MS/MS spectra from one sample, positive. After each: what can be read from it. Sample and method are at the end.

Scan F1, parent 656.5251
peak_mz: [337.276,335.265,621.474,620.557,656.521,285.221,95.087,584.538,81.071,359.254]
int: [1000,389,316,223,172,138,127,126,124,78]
label: ["C21H37O3+",null,null,null,"C41H70NO5+ precursor","C20H29O+","C7H11+","C39H70NO2+ (loss of C2O3)","C6H9+",null]
ID: The ion is C41H70NO5+. Estimated probability 0.97. Eluted at 10.5 min.

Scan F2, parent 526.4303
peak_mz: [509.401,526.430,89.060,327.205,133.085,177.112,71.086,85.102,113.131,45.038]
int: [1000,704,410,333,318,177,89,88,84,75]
label: ["C27H57O8+ (loss of NH3)","C27H60NO8+ precursor",null,null,null,null,"C5H11+","C6H13+",null,null]
ID: C27H60NO8+; most likely C27H56O8 as [M+NH4]+. No structure assigned. Class: Organooxygen compounds. Estimated probability 0.97. Eluted at 7.9 min.
Possible structures for C27H56O8 [M+NH4]+ (probability): CCCCCCCCCCCCCOCCOCCOCCOCCOCCOCCOCCO 0.32 | CC(C)CCCCCCCCCCOCCOCCOCCOCCOCCOCCOCCO 0.08 | none of these 0.60

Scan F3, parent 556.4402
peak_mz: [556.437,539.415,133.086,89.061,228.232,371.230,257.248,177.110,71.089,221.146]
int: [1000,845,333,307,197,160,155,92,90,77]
label: ["C28H62NO9+ precursor","C28H59O9+ (loss of NH3)","C6H13O3+","C4H9O2+","C14H30NO+","C16H35O9+","C16H33O2+",null,null,null]
ID: The ion is C28H62NO9+. Estimated probability 1.00. Eluted at 8.0 min.

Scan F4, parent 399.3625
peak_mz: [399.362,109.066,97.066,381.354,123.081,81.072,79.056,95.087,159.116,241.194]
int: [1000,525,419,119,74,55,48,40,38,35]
label: ["C28H47O+ precursor","C7H9O+","C6H9O+","C28H45+ (loss of H2O)","C8H11O+",null,null,"C7H11+","C12H15+","C18H25+"]
ID: The ion is C28H47O+. Estimated probability 1.00. Eluted at 10.6 min.

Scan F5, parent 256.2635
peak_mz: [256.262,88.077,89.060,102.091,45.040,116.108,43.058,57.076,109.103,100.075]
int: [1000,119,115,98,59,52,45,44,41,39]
label: ["C16H34NO+ precursor","C4H10NO+",null,"C5H12NO+",null,"C6H14NO+",null,null,null,"C5H10NO+"]
ID: The ion is C16H34NO+. Possibly formed in the source. Estimated probability 0.99. Eluted at 10.0 min.

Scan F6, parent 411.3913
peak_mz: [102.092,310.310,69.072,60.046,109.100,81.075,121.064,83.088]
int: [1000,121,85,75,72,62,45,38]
label: ["C5H12NO+","C20H40NO+",null,null,"C8H13+",null,"C8H9O+",null]
ID: The ion is C25H51N2O2+. Estimated probability 0.99. Eluted at 9.3 min.

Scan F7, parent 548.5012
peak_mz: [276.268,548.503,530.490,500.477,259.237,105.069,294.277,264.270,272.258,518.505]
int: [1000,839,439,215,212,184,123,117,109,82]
label: ["C19H34N+","C35H66NO3+ precursor","C35H64NO2+ (loss of H2O)",null,null,"C8H9+","C19H36NO+","C18H34N+","C16H34NO2+",null]
ID: The ion is C35H66NO3+. Estimated probability 0.99. Eluted at 10.9 min.

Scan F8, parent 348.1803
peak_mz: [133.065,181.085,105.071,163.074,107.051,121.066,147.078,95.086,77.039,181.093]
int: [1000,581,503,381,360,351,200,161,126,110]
label: ["C9H9O+","C10H13O3+","C8H9+",null,"C7H7O+","C8H9O+",null,"C7H11+","C6H5+",null]
ID: Level 3: related to the [M+H]+ ion of a known compound, CC(NCCc1ccc(OCC(=O)O)cc1)C(O)c1ccc(O)cc1, with +H2 (+2.0157 Da). Formula C19H25NO5, [M+H]+. The scaffold is a hypothesis. Eluted at 8.6 min.

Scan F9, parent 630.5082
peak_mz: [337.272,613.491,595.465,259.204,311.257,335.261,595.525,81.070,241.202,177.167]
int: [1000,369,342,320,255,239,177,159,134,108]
label: ["C21H37O3+",null,null,"C18H27O+","C19H35O3+",null,null,"C6H9+",null,null]
ID: The ion is C39H68NO5+. Class: Glycerolipids. Estimated probability 0.99. Eluted at 10.4 min.

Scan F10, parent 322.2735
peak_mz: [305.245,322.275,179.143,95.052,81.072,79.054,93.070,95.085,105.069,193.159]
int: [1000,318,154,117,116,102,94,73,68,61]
label: ["C20H33O2+ (loss of NH3)","C20H36NO2+ precursor","C12H19O+",null,null,"C6H7+","C7H9+","C7H11+","C8H9+","C13H21O+"]
ID: The ion is C20H36NO2+. Estimated probability 1.00. Eluted at 8.6 min.

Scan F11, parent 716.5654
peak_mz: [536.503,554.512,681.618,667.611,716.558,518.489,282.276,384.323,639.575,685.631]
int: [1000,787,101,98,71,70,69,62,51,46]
label: ["C34H66NO3+","C34H68NO4+",null,null,null,"C34H64NO2+",null,null,null,null]
ID: The ion is C40H78NO9+. Estimated probability 0.99. Eluted at 10.7 min.

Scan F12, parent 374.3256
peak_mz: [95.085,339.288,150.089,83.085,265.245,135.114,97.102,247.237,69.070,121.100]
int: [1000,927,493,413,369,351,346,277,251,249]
label: ["C7H11+","C21H39O3+ (loss of H2O + NH3)",null,"C6H11+",null,null,"C7H13+",null,"C5H9+",null]
ID: The ion is C21H44NO4+. Estimated probability 0.96. Eluted at 9.0 min.

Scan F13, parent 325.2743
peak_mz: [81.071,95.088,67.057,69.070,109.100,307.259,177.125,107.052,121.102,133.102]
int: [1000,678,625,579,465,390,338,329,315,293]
label: ["C6H9+",null,null,"C5H9+","C8H13+",null,null,null,"C9H13+","C10H13+"]
ID: The ion is C20H37O3+. Estimated probability 0.99. Eluted at 8.2 min.

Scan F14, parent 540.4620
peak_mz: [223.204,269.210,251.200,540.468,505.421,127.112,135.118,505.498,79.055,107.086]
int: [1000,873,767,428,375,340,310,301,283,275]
label: ["C15H27O+","C16H29O3+","C16H27O2+","C32H62NO5+ precursor",null,"C8H15O+","C10H15+",null,"C6H7+","C8H11+"]
ID: C32H62NO5+; most likely C32H58O5 as [M+NH4]+. No structure assigned. Estimated probability 0.92. Eluted at 10.0 min.

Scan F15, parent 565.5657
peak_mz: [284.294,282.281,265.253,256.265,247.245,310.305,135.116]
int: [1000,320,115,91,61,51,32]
label: ["C18H38NO+","C18H36NO+","C18H33O+","C16H34NO+",null,null,null]
ID: The ion is C36H73N2O2+. Estimated probability 0.97. Eluted at 9.3 min.
Possible structures for C36H72N2O2 [M+H]+ (probability): CCCCCCCCCCCCCCCCCC(=O)NC(C)NC(=O)CCCCCCCCCCCCCCC (in silico) 0.15 | none of these 0.85

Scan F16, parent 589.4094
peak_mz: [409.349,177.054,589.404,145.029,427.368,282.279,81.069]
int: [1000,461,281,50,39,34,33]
label: ["C29H45O+","C10H9O3+","C35H57O7+ precursor","C9H5O2+",null,null,null]
ID: The ion is C35H57O7+. This ion alone may not settle the call. Estimated probability 0.95. Eluted at 9.1 min.

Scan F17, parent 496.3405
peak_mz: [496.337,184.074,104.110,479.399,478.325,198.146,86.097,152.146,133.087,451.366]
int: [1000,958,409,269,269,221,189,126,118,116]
label: ["C24H51NO7P+ precursor","C5H15NO4P+",null,null,"C24H49NO6P+ (loss of H2O)",null,"C5H12N+",null,null,null]
ID: The ion is C24H51NO7P+. Estimated probability 0.99. Eluted at 8.2 min.

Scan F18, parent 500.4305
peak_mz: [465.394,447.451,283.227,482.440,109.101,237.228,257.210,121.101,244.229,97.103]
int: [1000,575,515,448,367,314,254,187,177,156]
label: ["C29H53O4+ (loss of H2O + NH3)",null,"C17H31O3+",null,"C8H13+",null,"C15H29O3+","C9H13+","C14H30NO2+",null]
ID: Level 3: DG 12:0_14:1 | C29H54O5 | [M+NH4]+. Double-bond positions are not determined. Eluted at 10.1 min.

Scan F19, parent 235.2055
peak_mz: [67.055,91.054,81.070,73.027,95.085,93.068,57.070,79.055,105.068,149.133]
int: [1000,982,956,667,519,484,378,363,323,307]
label: ["C5H7+","C7H7+","C6H9+",null,"C7H11+",null,"C4H9+","C6H7+",null,"C11H17+ (loss of C5H10O)"]
ID: The ion is C16H27O+. Estimated probability 0.99. Eluted at 7.7 min.

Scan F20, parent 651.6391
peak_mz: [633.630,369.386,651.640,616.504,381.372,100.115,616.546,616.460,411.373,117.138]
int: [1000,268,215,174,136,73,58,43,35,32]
label: ["C41H81N2O2+ (loss of H2O)","C23H49N2O+","C41H83N2O3+ precursor",null,"C25H49O2+",null,null,null,null,null]
ID: C41H83N2O3+; most likely C41H82N2O3 as [M+H]+. No structure assigned. Class: Fatty Acyls. Estimated probability 0.92. Eluted at 10.3 min.

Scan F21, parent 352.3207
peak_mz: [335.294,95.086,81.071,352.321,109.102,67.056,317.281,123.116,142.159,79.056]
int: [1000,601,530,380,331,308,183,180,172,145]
label: ["C22H39O2+ (loss of NH3)","C7H11+","C6H9+","C22H42NO2+ precursor","C8H13+",null,"C22H37O+ (loss of H2O + NH3)","C9H15+",null,null]
ID: The ion is C22H42NO2+. Estimated probability 1.00. Eluted at 8.2 min.

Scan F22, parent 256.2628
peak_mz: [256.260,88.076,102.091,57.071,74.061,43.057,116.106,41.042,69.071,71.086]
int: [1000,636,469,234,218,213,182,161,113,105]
label: [null,"C4H10NO+","C5H12NO+","C4H9+","C3H8NO+",null,"C6H14NO+",null,"C5H9+","C5H11+"]
ID: Palmitamide, C16H33NO, [M+H]+, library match (level 2). SMILES CCCCCCCCCCCCCCCC(N)=O The spectrum does not place double bonds or branches. Eluted at 8.7 min.

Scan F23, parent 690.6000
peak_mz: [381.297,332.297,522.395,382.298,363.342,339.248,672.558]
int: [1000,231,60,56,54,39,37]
label: [null,"C22H38NO+",null,null,null,null,null]
ID: The ion is C41H81NNaO5+. This ion alone may not settle the call. Estimated probability 0.95. Eluted at 9.4 min.

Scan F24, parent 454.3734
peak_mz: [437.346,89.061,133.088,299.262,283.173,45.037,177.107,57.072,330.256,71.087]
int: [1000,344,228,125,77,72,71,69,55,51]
label: ["C23H49O7+ (loss of NH3)","C4H9O2+",null,null,"C12H27O7+",null,null,null,null,"C5H11+"]
ID: The ion is C23H52NO7+. Estimated probability 0.99. Eluted at 7.7 min.

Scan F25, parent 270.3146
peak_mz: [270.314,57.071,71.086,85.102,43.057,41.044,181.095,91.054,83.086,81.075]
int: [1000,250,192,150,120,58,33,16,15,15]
label: ["C18H40N+ precursor","C4H9+","C5H11+","C6H13+",null,null,null,null,"C6H11+",null]
ID: The ion is C18H40N+. Class: Organonitrogen compounds. Estimated probability 1.00. Eluted at 8.0 min.

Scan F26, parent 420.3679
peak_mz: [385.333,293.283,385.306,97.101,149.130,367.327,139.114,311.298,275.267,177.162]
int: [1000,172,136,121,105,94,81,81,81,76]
label: ["C23H45O4+ (loss of H2O + NH3)","C20H37O+",null,"C7H13+",null,null,null,"C20H39O2+",null,null]
ID: The ion is C23H50NO5+. This ion alone may not settle the call. Estimated probability 0.96. Eluted at 8.1 min.

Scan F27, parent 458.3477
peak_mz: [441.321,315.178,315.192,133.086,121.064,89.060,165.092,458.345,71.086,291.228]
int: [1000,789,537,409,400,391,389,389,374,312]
label: ["C25H45O6+ (loss of NH3)","C16H27O6+",null,null,"C8H9O+",null,"C10H13O2+","C25H48NO6+ precursor","C5H11+",null]
ID: The ion is C25H48NO6+. Estimated probability 0.99. Eluted at 7.7 min.

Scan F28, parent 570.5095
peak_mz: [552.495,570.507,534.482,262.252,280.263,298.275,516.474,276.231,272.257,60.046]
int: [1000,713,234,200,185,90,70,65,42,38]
label: ["C34H66NO4+ (loss of H2O)","C34H68NO5+ precursor",null,"C18H32N+","C18H34NO+","C18H36NO2+",null,"C18H30NO+","C16H34NO2+",null]
ID: The ion is C34H68NO5+. Estimated probability 1.00. Eluted at 10.6 min.

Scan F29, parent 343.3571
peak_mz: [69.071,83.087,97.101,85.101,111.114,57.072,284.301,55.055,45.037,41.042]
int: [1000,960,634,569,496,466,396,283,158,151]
label: ["C5H9+","C6H11+","C7H13+","C6H13+",null,null,null,"C4H7+",null,null]
ID: C22H47O2+; most likely C22H46O2 as [M+H]+. No structure assigned. Class: Fatty Acyls. Estimated probability 0.92. Eluted at 9.2 min.
Possible structures for C22H46O2 [M+H]+ (probability): 1,22-Docosanediol, OCCCCCCCCCCCCCCCCCCCCCCO 0.06 | docosane-1,13-diol, CCCCCCCCCC(O)CCCCCCCCCCCCO 0.05 | CC(O)CCCCCCCCCCCCCCCCCCCCO (in silico) 0.03 | CCCCCCCCCCC(O)CCCCCCCCCCCO (in silico) 0.03 | none of these 0.83

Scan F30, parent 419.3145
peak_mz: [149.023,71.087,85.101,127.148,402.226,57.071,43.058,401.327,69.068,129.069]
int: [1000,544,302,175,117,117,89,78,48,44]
label: ["C8H5O3+",null,"C6H13+","C9H19+",null,"C4H9+",null,null,null,null]
ID: Level 2: Bis(3,5,5-trimethylhexyl) phthalate | C26H42O4 | [M+H]+ | CC(CCOC(=O)c1ccccc1C(=O)OCCC(C)CC(C)(C)C)CC(C)(C)C Isomers are not excluded. Eluted at 9.6 min.

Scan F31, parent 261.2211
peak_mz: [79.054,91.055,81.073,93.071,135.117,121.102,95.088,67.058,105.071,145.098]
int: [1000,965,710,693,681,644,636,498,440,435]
label: ["C6H7+","C7H7+",null,"C7H9+","C10H15+","C9H13+",null,null,"C8H9+",null]
ID: The ion is C18H29O+. Estimated probability 1.00. Eluted at 8.0 min.

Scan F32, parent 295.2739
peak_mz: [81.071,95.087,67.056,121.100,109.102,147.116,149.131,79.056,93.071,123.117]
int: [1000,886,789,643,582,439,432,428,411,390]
label: ["C6H9+","C7H11+",null,"C9H13+","C8H13+","C11H15+",null,null,"C7H9+","C9H15+"]
ID: The ion is C18H35N2O+. This ion alone may not settle the call. Estimated probability 0.95. Eluted at 8.1 min.

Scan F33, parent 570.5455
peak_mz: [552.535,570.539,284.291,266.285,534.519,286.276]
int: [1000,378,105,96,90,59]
label: ["C35H70NO3+ (loss of H2O)","C35H72NO4+ precursor",null,"C18H36N+",null,"C17H36NO2+"]
ID: [M+H]+ of Cer 35:0;O3, C35H71NO4. Estimated probability 0.94. Eluted at 11.0 min.

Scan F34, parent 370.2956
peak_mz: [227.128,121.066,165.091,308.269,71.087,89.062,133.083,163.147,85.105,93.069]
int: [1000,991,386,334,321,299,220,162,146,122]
label: ["C12H19O4+","C8H9O+","C10H13O2+",null,null,null,null,"C12H19+",null,"C7H9+"]
ID: C21H40NO4+; most likely C21H36O4 as [M+NH4]+. No structure assigned. Class: Phenol ethers. Estimated probability 0.94. Eluted at 7.8 min.
Possible structures for C21H36O4 [M+NH4]+ (probability): CCCCCCC(C)(C)c1ccc(OCCOCCOCCO)cc1 0.29 | none of these 0.71

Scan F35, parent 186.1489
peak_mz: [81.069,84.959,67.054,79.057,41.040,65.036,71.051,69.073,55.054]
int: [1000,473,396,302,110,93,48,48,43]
label: ["C6H9+",null,"C5H7+",null,null,null,null,null,"C4H7+"]
ID: The ion is C10H20NO2+. Estimated probability 1.00. Eluted at 7.9 min.

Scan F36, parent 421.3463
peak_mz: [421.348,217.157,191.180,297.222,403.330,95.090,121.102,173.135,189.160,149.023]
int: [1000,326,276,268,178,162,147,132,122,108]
label: ["C30H45O+ precursor","C15H21O+","C14H23+","C21H29O+",null,null,"C9H13+",null,null,null]
ID: The ion is C30H45O+. Class: Prenol lipids. Estimated probability 0.94. Eluted at 9.6 min.

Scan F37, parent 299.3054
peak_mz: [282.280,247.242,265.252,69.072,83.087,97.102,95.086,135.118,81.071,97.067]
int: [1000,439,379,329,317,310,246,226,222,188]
label: ["C18H36NO+ (loss of NH3)",null,null,null,"C6H11+","C7H13+","C7H11+","C10H15+","C6H9+",null]
ID: C18H39N2O+; most likely C18H38N2O as [M+H]+. No structure assigned. Estimated probability 0.91. Eluted at 8.8 min.

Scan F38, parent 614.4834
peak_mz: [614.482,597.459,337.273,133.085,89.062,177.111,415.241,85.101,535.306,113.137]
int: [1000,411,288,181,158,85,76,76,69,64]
label: ["C31H68NO10+ precursor","C31H65O10+ (loss of NH3)","C21H37O3+","C6H13O3+",null,"C8H17O4+",null,"C6H13+",null,null]
ID: C31H68NO10+; most likely C31H64O10 as [M+NH4]+. No structure assigned. Estimated probability 0.95. Eluted at 7.8 min.
Possible structures for C31H64O10 [M+NH4]+ (probability): CCCCCCCCCCCCCOCCOCCOCCOCCOCCOCCOCCOCCOCCO 0.27 | CC(C)CCCCCCCCCCOCCOCCOCCOCCOCCOCCOCCOCCOCCO 0.08 | none of these 0.65

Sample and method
Mass spectrometer: TripleTOF 5600
Method: positive mode, TripleTOF 5600
Run type: pooled QC
Data set: Nitrogen deposition soil samples
